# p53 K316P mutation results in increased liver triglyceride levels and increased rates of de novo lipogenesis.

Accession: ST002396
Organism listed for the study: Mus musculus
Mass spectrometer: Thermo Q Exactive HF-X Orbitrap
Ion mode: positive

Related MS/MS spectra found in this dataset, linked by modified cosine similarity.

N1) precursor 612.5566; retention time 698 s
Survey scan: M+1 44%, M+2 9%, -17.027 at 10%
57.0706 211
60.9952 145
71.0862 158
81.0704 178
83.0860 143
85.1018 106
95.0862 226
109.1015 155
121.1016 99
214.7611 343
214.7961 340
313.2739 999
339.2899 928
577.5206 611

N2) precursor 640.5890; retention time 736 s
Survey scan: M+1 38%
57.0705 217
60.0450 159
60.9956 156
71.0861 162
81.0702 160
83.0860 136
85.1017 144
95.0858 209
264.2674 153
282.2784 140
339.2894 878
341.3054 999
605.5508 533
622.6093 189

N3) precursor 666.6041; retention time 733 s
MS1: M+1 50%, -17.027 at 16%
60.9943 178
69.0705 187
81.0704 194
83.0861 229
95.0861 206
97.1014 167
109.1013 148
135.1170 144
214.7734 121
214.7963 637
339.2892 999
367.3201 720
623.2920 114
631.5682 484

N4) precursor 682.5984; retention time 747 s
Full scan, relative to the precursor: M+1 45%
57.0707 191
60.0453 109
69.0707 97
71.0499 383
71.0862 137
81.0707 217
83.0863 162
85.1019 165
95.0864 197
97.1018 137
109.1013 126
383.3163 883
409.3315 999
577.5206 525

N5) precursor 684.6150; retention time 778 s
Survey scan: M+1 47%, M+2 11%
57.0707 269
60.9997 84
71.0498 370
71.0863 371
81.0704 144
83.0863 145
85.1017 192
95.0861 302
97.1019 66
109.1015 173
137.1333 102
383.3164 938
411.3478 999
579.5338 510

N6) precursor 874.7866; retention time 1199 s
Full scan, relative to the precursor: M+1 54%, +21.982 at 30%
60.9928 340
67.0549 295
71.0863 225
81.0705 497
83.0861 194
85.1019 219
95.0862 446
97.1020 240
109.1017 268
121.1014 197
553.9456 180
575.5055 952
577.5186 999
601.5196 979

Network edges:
N5 vs N4: delta m/z 2.0165, +H2
N4 vs N1: delta m/z 70.0418, +C4H6O
N6 vs N4: delta m/z 192.1882, +C14H24
N3 vs N1: delta m/z 54.0474, +C4H6
N2 vs N1: delta m/z 28.0323, +C2H4

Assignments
N5: Ion C41H82NO6+, likely [M+NH4]+ of C41H78O6; structure open.
N4: Ion formula C41H80NO6+; adduct and structure open.
N1: DG 16:0_18:1, C37H70O5, [M+NH4]+; diacylglycerol by its class-specific fragments. Chain lengths come from the fragments; sn-positions and double-bond positions are open.
N6: Assigned ions: 601.5196 C39H69O4+, 575.5055 C37H67O4+, 95.0862 C7H11+, 81.0705 C6H9+. [M+NH4]+ of TG 52:3, C55H100O6 (rule-based lipid annotation). Only the total of carbons and double bonds is known.
N3: Lipid: DG 18:1_20:1 (C41H76O5, [M+NH4]+).
N2: Ion formula C39H78NO5+; adduct and structure open.
